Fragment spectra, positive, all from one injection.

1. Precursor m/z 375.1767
+ [<5%]: 153.1388 [C9H17N2+]; 240.0866 [C11H14NO5+]; 115.0391 [C5H7O3+]; 312.1593; 198.0762 [C9H12NO4+]; 181.1336 [C10H17N2O+]; 116.0706 [C5H10NO2+]; 132.1020 [C6H14NO2+]; 311.1604 [C15H23N2O5+ (loss of CH2O2 + H2O)]; 240.1232 [C12H18NO4+]; 187.1067; 209.1287; 198.1126; 339.1713; 222.1125; 297.1595; 286.1285; 166.0864; 114.0551; 330.1533; 212.0918; 130.0864; 328.1589 | ++ [5-25%]: 357.1450; 329.1495; 228.1233 [C11H18NO4+]; 102.0551 [C4H8NO2+]; 130.0500 [C5H8NO3+]; 315.1705; 182.1177 [C10H16NO2+]; 226.0712 [C10H12NO5+]; 216.0869 [C9H14NO5+]; 201.1316; 244.0818 [C10H14NO6+] | +++ [25-60%]: 148.0605 [C5H10NO4+] | ++++ [>60%]: 200.1282 [C10H18NO3+]
Result: Ion C16H27N2O8+, likely [M+H]+ of C16H26N2O8; structure open. Confidence 0.94. Retention 156 s.

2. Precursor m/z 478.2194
++ [5-25%]: 267.1342 [C13H19N2O4+]; 319.1290 [C16H19N2O5+]; 331.1499 [C14H23N2O7+]; 301.1183 [C16H17N2O4+]; 460.2079 [C23H30N3O7+ (loss of H2O)]; 295.1292 [C14H19N2O5+]; 365.1346 [C17H21N2O7+]; 433.2167; 251.1029 [C12H15N2O4+]; 297.1080 [C13H17N2O6+]; 298.0925 [C13H16NO7+]; 120.0809 [C8H10N+]; 239.1390 [C12H19N2O3+]; 256.0970 [C15H14NO3+]; 386.2079 [C21H28N3O4+ (loss of C2H4O4)]; 300.1706 [C17H22N3O2+]; 388.2232 [C21H30N3O4+ (loss of C2H2O4)]; 129.1023 [C6H13N2O+]; 147.1129 [C6H15N2O2+]; 300.1443 [C14H22NO6+]; 302.1025 [C16H16NO5+]; 130.0864 [C6H12NO2+]; 415.2074; 279.0981 [C13H15N2O5+]; 110.0715 [C5H8N3+]; 222.1126 [C12H16NO3+]; 313.1393 [C14H21N2O6+]; 333.1449 [C17H21N2O5+] | +++ [25-60%]: 318.1815 [C17H24N3O3+]; 414.2027 [C22H28N3O5+ (loss of CH2O2 + H2O)]; 285.1447 [C13H21N2O5+]; 364.1870 [C18H26N3O5+]; 369.1448 [C20H21N2O5+]; 415.1501 [C21H23N2O7+ (loss of C2H9NO)] | ++++ [>60%]: 478.2188 [precursor]; 432.2133 [C22H30N3O6+ (loss of CH2O2)]
Result: Ion C23H32N3O8+, likely [M+H]+ of C23H31N3O8; structure open. Confidence 0.96. Retention 158 s.

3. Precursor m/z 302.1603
+ [<5%]: 183.1211; 132.1020 [C6H14NO2+]; 189.0758 [C8H13O5+]; 143.0704 [C7H11O3+]; 172.0607; 212.0919; 256.1543; 115.0391; 103.0390; 200.1283; 126.0551; 229.0975; 230.1177; 285.1230; 284.1504; 154.1228; 171.1128; 158.1179; 146.0813; 286.1078; 283.1074; 154.0501; 123.0805; 118.0861; 185.1076; 139.0389 | ++ [5-25%]: 114.0551 [C5H8NO2+]; 302.1610 [precursor]; 274.1075; 228.1233 [C11H18NO4+ (loss of C3H6O2)]; 158.0966 [C11H12N+]; 256.0969; 210.1126 [C11H16NO3+ (loss of C3H8O3)]; 143.1181; 171.0653 [C8H11O4+] | ++++ [>60%]: 182.1178 [C10H16NO2+]
Result: Tentative composition C14H24NO6+. Confidence 0.84. Retention 158 s.

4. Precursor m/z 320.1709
+ [<5%]: 231.1229; 171.0653; 284.1494; 256.1544; 229.1266; 206.0925; 146.0813; 103.0391; 200.1281; 301.1549; 303.1635; 143.0704; 120.0810; 132.1021; 320.1662; 223.1442; 154.1230 | ++ [5-25%]: 302.1600 [C14H24NO6+ (loss of H2O)]; 114.0551 [C5H8NO2+]; 189.0759 [C8H13O5+]; 115.0391 [C5H7O3+]; 210.1126 [C11H16NO3+]; 183.1212 | +++ [25-60%]: 228.1233 [C11H18NO4+ (loss of C3H8O3)] | ++++ [>60%]: 182.1178 [C10H16NO2+]
Result: Ion C14H26NO7+, likely [M+H]+ of C14H25NO7; structure open. Confidence 0.97. Retention 158 s.

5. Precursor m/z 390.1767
++ [5-25%]: 139.0391 [C7H7O3+]; 354.1550 [C17H24NO7+ (loss of 2 H2O)]; 168.0656 [C8H10NO3+]; 132.1020 [C6H14NO2+]; 280.1183 [C14H18NO5+]; 328.1758 [C16H26NO6+ (loss of CH2O3)]; 298.1287 [C14H20NO6+ (loss of C3H8O3)]; 103.0390 [C4H7O3+]; 167.0341 [C8H7O4+]; 206.1177 [C12H16NO2+]; 241.0708 [C11H13O6+]; 140.0706 [C7H10NO2+]; 213.0759 [C10H13O5+]; 259.0814 [C11H15O7+]; 308.1495 [C16H22NO5+ (loss of CH6O4)]; 242.1025 [C11H16NO5+]; 280.1545 [C15H22NO4+]; 150.0551 [C8H8NO2+]; 188.1282 [C9H18NO3+]; 169.0861 [C9H13O3+]; 254.1388 [C13H20NO4+]; 184.0605 [C8H10NO4+]; 224.1283 [C12H18NO3+]; 166.0500 [C8H8NO3+]; 197.0809 [C10H13O4+]; 306.1185 [C12H20NO8+ (loss of C5H8O)]; 198.1126 [C10H16NO3+] | +++ [25-60%]: 208.1334 [C12H18NO2+]; 270.0974 [C12H16NO6+]; 270.1337 [C13H20NO5+]; 326.1602 [C16H24NO6+ (loss of CH2O2 + H2O)]; 186.0762 [C8H12NO4+]; 234.1127 | ++++ [>60%]: 252.1232 [C13H18NO4+]; 288.1080 [C12H18NO7+]; 372.1657 [C17H26NO8+ (loss of H2O)]
Result: Ion C17H28NO9+, likely [M+H]+ of C17H27NO9; structure open. Confidence 0.98. Retention 160 s.

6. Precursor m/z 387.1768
+ [<5%]: 369.1656 [C17H25N2O7+ (loss of H2O)]; 227.1029 [C10H15N2O4+]; 225.1235; 224.1284; 129.1024; 238.0712; 342.1752; 324.1443; 270.0973; 222.0412; 227.1392; 229.1548; 182.0817; 212.0919; 251.1391; 323.1243; 341.1363; 344.1588 | ++ [5-25%]: 252.1233 [C13H18NO4+]; 118.0863 [C5H12NO2+]; 210.0762 [C10H12NO4+]; 270.1339 [C13H20NO5+]; 298.1289 [C14H20NO6+ (loss of C3H7NO2)]; 295.1656 [C15H23N2O4+ (loss of C2H4O4)]; 281.1137 [C13H17N2O5+]; 323.1607 [C16H23N2O5+ (loss of CH2O2 + H2O)]; 197.1285 [C10H17N2O2+]; 257.0851; 166.0864 [C9H12NO2+]; 243.1342 [C11H19N2O4+]; 132.1020 [C6H14NO2+]; 120.0809 [C8H10N+]; 116.0706 [C5H10NO2+] | +++ [25-60%]: 341.1711 [C16H25N2O6+ (loss of CH2O2)]; 228.0869 [C10H14NO5+] | ++++ [>60%]: 256.0818 [C11H14NO6+]
Result: Ion C17H27N2O8+, likely [M+H]+ of C17H26N2O8; structure open. Confidence 0.95. Retention 161 s.

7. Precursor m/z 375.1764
+ [<5%]: 132.0656 [C5H10NO3+]; 315.1704; 222.1129 [C12H16NO3+]; 215.1185 [C13H15N2O+]; 156.0659 [C7H10NO3+] | ++ [5-25%]: 226.0713 [C10H12NO5+]; 180.0656 [C9H10NO3+]; 130.0500 [C5H8NO3+]; 152.0707 [C8H10NO2+]; 215.1393 [C10H19N2O3+]; 212.1032; 311.1603 [C15H23N2O5+ (loss of CH2O2 + H2O)]; 114.0551 [C5H8NO2+]; 293.1496 [C15H21N2O4+ (loss of CH6O4)]; 197.1287 [C10H17N2O2+]; 116.0707 [C5H10NO2+]; 358.1488; 243.1344 [C11H19N2O4+]; 330.1532; 115.0392 [C5H7O3+]; 212.0921 [C10H14NO4+]; 240.1233 [C12H18NO4+]; 263.1368; 170.1178 [C9H16NO2+] | +++ [25-60%]: 216.0869 [C9H14NO5+]; 244.0818 [C10H14NO6+]; 200.1283 [C10H18NO3+]; 182.1178 [C10H16NO2+]; 228.1233 [C11H18NO4+]; 148.0605 [C5H10NO4+]; 132.1021 [C6H14NO2+]; 198.1127 [C10H16NO3+]; 198.0762 [C9H12NO4+] | ++++ [>60%]: 102.0551 [C4H8NO2+]; 329.1501; 357.1449
Result: Ion C16H27N2O8+, likely [M+H]+ of C16H26N2O8; structure open. Confidence 0.98. Retention 162 s.

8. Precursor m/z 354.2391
+ [<5%]: 258.1897; 100.0757; 144.1019; 211.1806; 241.1546 | ++ [5-25%]: 257.1860 [C13H25N2O3+ (loss of C5H7NO)]; 354.2389 [precursor]; 224.1477; 196.1527; 168.1576 | ++++ [>60%]: 167.1543 [C10H19N2+]; 195.1492 [C11H19N2O+]; 223.1442 [C12H19N2O2+]
Result: Ion C18H32N3O4+, likely [M+H]+ of C18H31N3O4; structure open. Class: Carboxylic acids and derivatives. Confidence 0.92. Retention 163 s.

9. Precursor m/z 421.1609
++ [5-25%]: 315.1342 [C17H19N2O4+]; 270.1129 [C16H16NO3+]; 379.1503 [C18H23N2O7+ (loss of C2H2O)]; 303.1194 [C12H19N2O7+]; 316.1187 [C17H18NO5+]; 257.1131 [C11H17N2O5+]; 244.0973 [C14H14NO3+]; 152.0708 [C8H10NO2+]; 256.0819 [C11H14NO6+]; 172.0758 [C11H10NO+]; 146.0966 [C10H12N+]; 116.0708 [C5H10NO2+]; 403.1502 [C20H23N2O7+ (loss of H2O)]; 227.1028 [C10H15N2O4+]; 198.0913 [C13H12NO+]; 376.1582; 168.0655 [C8H10NO3+]; 358.1481; 286.1269; 110.0714; 262.1271; 136.0759 [C8H10NO+]; 190.0865 [C11H12NO2+] | +++ [25-60%]: 307.1290 [C15H19N2O5+]; 333.1447 [C17H21N2O5+ (loss of C3H4O3)]; 421.1596 [precursor]; 240.0868 [C11H14NO5+]; 311.1393 [C18H19N2O3+]; 233.1286 [C13H17N2O2+]; 120.0809 [C8H10N+]; 329.1501 [C18H21N2O4+ (loss of C2H4O4)] | ++++ [>60%]: 261.1236 [C14H17N2O3+]; 357.1448 [C19H21N2O5+ (loss of CH2O2 + H2O)]; 285.1235 [C16H17N2O3+]; 375.1555 [C19H23N2O6+ (loss of CH2O2)]; 239.1028 [C11H15N2O4+]
Result: Ion C20H25N2O8+, likely [M+H]+ of C20H24N2O8; structure open. Class: Carboxylic acids and derivatives. Confidence 0.96. Retention 165 s.

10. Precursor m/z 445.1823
++ [5-25%]: 110.0714; 132.1020 [C6H14NO2+]; 335.1602 [C17H23N2O5+]; 198.1127 [C10H16NO3+]; 268.1185 [C13H18NO5+]; 130.0501 [C5H8NO3+]; 267.1345 [C13H19N2O4+]; 102.0551 [C4H8NO2+]; 400.1809; 251.1028 [C12H15N2O4+]; 363.1557 [C18H23N2O6+ (loss of CH6O4)]; 253.1268; 240.0871 [C11H14NO5+]; 285.1448 [C13H21N2O5+]; 296.0771 [C13H14NO7+]; 129.1023 [C6H13N2O+]; 299.1320; 148.0605 [C5H10NO4+]; 184.0605 [C8H10NO4+]; 250.0714 [C12H12NO5+]; 224.1284 [C12H18NO3+]; 120.0809 [C8H10N+]; 382.1692; 271.1374; 202.0711 [C8H12NO5+]; 269.1489 [C13H21N2O4+]; 116.0707 [C5H10NO2+] | +++ [25-60%]: 353.1711 [C17H25N2O6+ (loss of C2H4O4)]; 268.0818 [C12H14NO6+]; 286.0925 [C12H16NO7+]; 314.0874 [C13H16NO8+] | ++++ [>60%]: 252.1233 [C13H18NO4+]; 298.1288 [C14H20NO6+]; 399.1765 [C18H27N2O8+ (loss of CH2O2)]; 381.1659 [C18H25N2O7+ (loss of CH2O2 + H2O)]; 270.1339 [C13H20NO5+]
Result: Ion C19H29N2O10+, likely [M+H]+ of C19H28N2O10; structure open. Confidence 0.87. Retention 165 s.

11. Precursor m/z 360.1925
+ [<5%]: 132.0656 [C5H10NO3+]; 246.1321; 211.1079; 360.1931 [precursor]; 133.1053; 212.0918; 130.0652; 118.0864; 229.1184; 213.1237 | ++ [5-25%]: 116.0707 [C5H10NO2+]; 132.1020 [C6H14NO2+]; 263.1393 [C14H19N2O3+ (loss of C5H7NO)]; 201.1236 [C9H17N2O3+]; 120.0808 [C8H10N+]; 218.1373; 183.1130 [C9H15N2O2+] | +++ [25-60%]: 245.1287 [C14H17N2O2+] | ++++ [>60%]: 217.1338 [C13H17N2O+]
Result: Ion C19H26N3O4+, likely [M+H]+ of C19H25N3O4; structure open. Confidence 0.94. Retention 167 s.
Possible structures for C19H25N3O4 [M+H]+ (probability): 46% Pro-Phe-Pro, O=C(NC(Cc1ccccc1)C(=O)N1CCCC1C(=O)O)C1CCCN1; 19% Phe-Pro-Pro, NC(Cc1ccccc1)C(=O)N1CCCC1C(=O)N1CCCC1C(=O)O; 35% something else

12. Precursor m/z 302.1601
+ [<5%]: 203.0816; 238.1076 [C12H16NO4+ (loss of C2H8O2)]; 123.0805 [C8H11O+]; 210.1490 [C12H20NO2+ (loss of C2H4O4)]; 274.1076; 261.1238; 183.1211; 137.0961; 285.1236; 158.1177; 116.0708; 120.0809; 212.1069; 143.0704; 169.0862; 167.1068; 220.0972 | ++ [5-25%]: 200.1283 [C10H18NO3+]; 158.0967 [C11H12N+]; 188.1283 [C9H18NO3+]; 256.1179 [C12H18NO5+ (loss of C2H6O)]; 228.1235 [C11H18NO4+ (loss of C3H6O2)]; 189.0760 [C8H13O5+]; 212.1282 [C11H18NO3+ (loss of C3H6O3)]; 284.1494 [C14H22NO5+ (loss of H2O)]; 210.1127 [C11H16NO3+ (loss of C3H8O3)]; 132.1020 [C6H14NO2+]; 256.0972; 171.1017 [C9H15O3+]; 115.0392 [C5H7O3+]; 256.1552 [C13H22NO4+ (loss of CH2O2)]; 171.0654 [C8H11O4+] | +++ [25-60%]: 103.0391 [C4H7O3+]; 114.0551 [C5H8NO2+] | ++++ [>60%]: 302.1602 [precursor]; 182.1178 [C10H16NO2+]
Result: The ion is C14H24NO6+. Confidence 0.99. Retention 168 s.

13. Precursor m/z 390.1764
+ [<5%]: 206.1388 [C9H20NO4+]; 209.1369; 259.1442; 166.0502 | ++ [5-25%]: 326.1600 [C16H24NO6+ (loss of CH2O2 + H2O)]; 167.0341 [C8H7O4+]; 103.0390 [C4H7O3+]; 139.0390 [C7H7O3+]; 184.0606 [C8H10NO4+]; 234.1127; 298.1288 [C14H20NO6+ (loss of C3H8O3)]; 254.1389 [C13H20NO4+]; 188.1282 [C9H18NO3+]; 354.1552 [C17H24NO7+ (loss of 2 H2O)]; 140.0707 [C7H10NO2+]; 169.0861 [C9H13O3+]; 282.1700 [C15H24NO4+]; 373.1692; 308.1495 [C16H22NO5+ (loss of CH6O4)]; 132.1020 [C6H14NO2+]; 241.0707 [C11H13O6+]; 253.1267; 236.1282 [C13H18NO3+]; 280.1544 [C15H22NO4+]; 206.1178 [C12H16NO2+]; 185.0446 [C8H9O5+]; 280.1183 [C14H18NO5+]; 197.0809 [C10H13O4+]; 336.1442 [C17H22NO6+ (loss of 3 H2O)]; 213.0759 [C10H13O5+] | +++ [25-60%]: 270.1338 [C13H20NO5+]; 328.1757 [C16H26NO6+ (loss of CH2O3)]; 259.0815 [C11H15O7+] | ++++ [>60%]: 252.1232 [C13H18NO4+]; 372.1658 [C17H26NO8+ (loss of H2O)]; 208.1334 [C12H18NO2+]
Result: The ion is C17H28NO9+. Class: Carboxylic acids and derivatives. Confidence 0.99. Retention 169 s.

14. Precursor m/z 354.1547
+ [<5%]: 219.1060; 257.1862; 103.0390 [C4H7O3+]; 201.0952; 211.1442; 262.1076; 216.1023; 236.1129; 290.1386; 222.1127; 337.1481; 143.0705; 172.0971; 126.0551; 120.0808; 188.1070; 319.1372; 354.1512 [precursor] | ++ [5-25%]: 116.0707 [C5H10NO2+]; 167.1544; 223.1443; 195.1493; 318.1338 [C17H20NO5+ (loss of 2 H2O)]; 336.1443 [C17H22NO6+ (loss of H2O)]; 234.1126 [C13H16NO3+]; 173.0810 [C8H13O4+]; 193.0861 [C11H13O3+] | +++ [25-60%]: 144.0656 [C6H10NO3+] | ++++ [>60%]: 218.1025 [C9H16NO5+]; 200.0918 [C9H14NO4+]
Result: Ion C17H24NO7+, likely [M+H]+ of C17H23NO7; structure open. Class: Carboxylic acids and derivatives. Confidence 0.97. Retention 170 s.

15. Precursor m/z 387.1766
+ [<5%]: 194.0812 [C10H12NO3+] | ++ [5-25%]: 298.1287 [C14H20NO6+ (loss of C3H7NO2)]; 252.1232 [C13H18NO4+]; 270.1339 [C13H20NO5+]; 210.0764 [C10H12NO4+]; 369.1655 [C17H25N2O7+ (loss of H2O)]; 148.0606 [C5H10NO4+]; 295.1656 [C15H23N2O4+ (loss of C2H4O4)]; 251.1393 [C13H19N2O3+]; 210.1126 [C11H16NO3+]; 166.0864 [C9H12NO2+]; 102.0551 [C4H8NO2+]; 324.1442 [C16H22NO6+ (loss of CH5NO2)]; 116.0707 [C5H10NO2+]; 257.0853; 238.0713 [C11H12NO5+]; 341.0775; 317.0591; 255.0975 [C11H15N2O5+]; 340.0755; 120.0809 [C8H10N+]; 182.0814 [C9H12NO3+]; 168.1022 [C9H14NO2+]; 112.1120 [C7H14N+]; 282.1340 [C14H20NO5+]; 366.2198; 150.0915 [C9H12NO+]; 168.0658 [C8H10NO3+] | +++ [25-60%]: 341.1710 [C16H25N2O6+ (loss of CH2O2)]; 212.0919 [C10H14NO4+]; 227.1392 [C11H19N2O3+]; 228.0868 [C10H14NO5+]; 323.1603 [C16H23N2O5+ (loss of CH2O2 + H2O)]; 132.1021 [C6H14NO2+]; 273.1446 [C12H21N2O5+] | ++++ [>60%]: 256.0817 [C11H14NO6+]
Result: Ion C17H27N2O8+, likely [M+H]+ of C17H26N2O8; structure open. Confidence 0.96. Retention 170 s.

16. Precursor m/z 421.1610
+ [<5%]: 132.1021 [C6H14NO2+]; 403.1507 [C20H23N2O7+ (loss of H2O)]; 261.1238 [C14H17N2O3+]; 240.0869 [C11H14NO5+]; 257.0848; 316.1189 [C17H18NO5+]; 126.0913; 285.1233; 260.0919; 376.1585; 285.1088; 286.1079; 315.1339; 358.1485; 333.1446 | ++ [5-25%]: 303.1187 [C12H19N2O7+]; 306.2175; 120.0809 [C8H10N+]; 421.1616 [precursor]; 357.1447 [C19H21N2O5+ (loss of CH2O2 + H2O)]; 308.1586; 116.0707 [C5H10NO2+]; 257.1137 [C11H17N2O5+]; 329.1499 [C18H21N2O4+ (loss of C2H4O4)]; 154.0863 [C8H12NO2+]; 239.1029 [C11H15N2O4+]; 166.0866 [C9H12NO2+]; 237.1215; 279.1344 [C14H19N2O4+]; 110.0714; 129.1023 [C6H13N2O+]; 182.0812 [C9H12NO3+] | +++ [25-60%]: 228.0869 [C10H14NO5+]; 375.1555 [C19H23N2O6+ (loss of CH2O2)]; 210.0762 [C10H12NO4+] | ++++ [>60%]: 256.0818 [C11H14NO6+]
Result: Ion C20H25N2O8+, likely [M+H]+ of C20H24N2O8; structure open. Confidence 0.93. Retention 171 s.

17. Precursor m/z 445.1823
++ [5-25%]: 222.1127 [C12H16NO3+]; 102.0551 [C4H8NO2+]; 268.0819 [C12H14NO6+]; 132.1020 [C6H14NO2+]; 130.0500 [C5H8NO3+]; 267.1340 [C13H19N2O4+]; 251.1391 [C13H19N2O3+]; 186.0763 [C8H12NO4+]; 313.1394 [C14H21N2O6+]; 382.1694; 185.0447 [C8H9O5+]; 212.0920 [C10H14NO4+]; 314.0874 [C13H16NO8+]; 363.1553 [C18H23N2O6+ (loss of CH6O4)]; 198.1125 [C10H16NO3+]; 267.0979 [C12H15N2O5+]; 239.1392 [C12H19N2O3+]; 331.1505 [C14H23N2O7+]; 313.1033 [C13H17N2O7+]; 270.1338 [C13H20NO5+]; 427.1726 [C19H27N2O9+ (loss of H2O)]; 170.1177 [C9H16NO2+]; 252.1233 [C13H18NO4+]; 136.0757 [C8H10NO+]; 250.0714 [C12H12NO5+]; 250.1077 [C13H16NO4+]; 202.0711 [C8H12NO5+]; 286.1488 | +++ [25-60%]: 268.1182 [C13H18NO5+]; 286.0923 [C12H16NO7+]; 156.1021 [C8H14NO2+]; 335.1603 [C17H23N2O5+]; 399.1765 [C18H27N2O8+ (loss of CH2O2)]; 353.1711 [C17H25N2O6+ (loss of C2H4O4)] | ++++ [>60%]: 381.1660 [C18H25N2O7+ (loss of CH2O2 + H2O)]; 285.1447 [C13H21N2O5+]
Result: Ion C19H29N2O10+, likely [M+H]+ of C19H28N2O10; structure open. Class: Carboxylic acids and derivatives. Confidence 0.95. Retention 171 s.

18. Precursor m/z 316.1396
+ [<5%]: 253.1266; 166.0500 [C8H8NO3+]; 140.0706; 156.0657; 156.1022; 299.1029; 203.0549; 157.0497; 280.1184; 206.1178; 188.0707; 316.1417 [precursor]; 238.1076; 111.0441; 208.1333; 130.0652; 215.0899; 225.0868; 214.0711; 182.1177; 186.0763; 138.0549; 196.0606; 133.1055 | ++ [5-25%]: 139.0390 [C7H7O3+]; 167.0340 [C8H7O4+]; 184.0606 [C8H10NO4+]; 298.1288 [C14H20NO6+ (loss of H2O)]; 202.0711 [C8H12NO5+]; 185.0446 [C8H9O5+]; 234.1128 [C13H16NO3+ (loss of CH6O4)]; 271.1375; 224.1284 [C12H18NO3+ (loss of C2H4O4)] | +++ [25-60%]: 132.1020 [C6H14NO2+] | ++++ [>60%]: 270.1339 [C13H20NO5+ (loss of CH2O2)]; 252.1232 [C13H18NO4+ (loss of CH2O2 + H2O)]
Result: Ion C14H22NO7+, likely [M+H]+ of C14H21NO7; structure open. Confidence 0.91. Retention 172 s.

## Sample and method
Organism or sample type: Streptomyces sp. OK210
Acquired on: Q Exactive
Preparation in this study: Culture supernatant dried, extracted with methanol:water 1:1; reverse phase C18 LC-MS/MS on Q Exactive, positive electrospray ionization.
Sample metadata: material: culture supernatant; extract: methanol-water (1:1); medium: R2A; method: C18 reverse phase, positive mode, Q Exactive; strain: Streptomyces sp. OK210
Dataset: Populus trees 153 microbial isolates
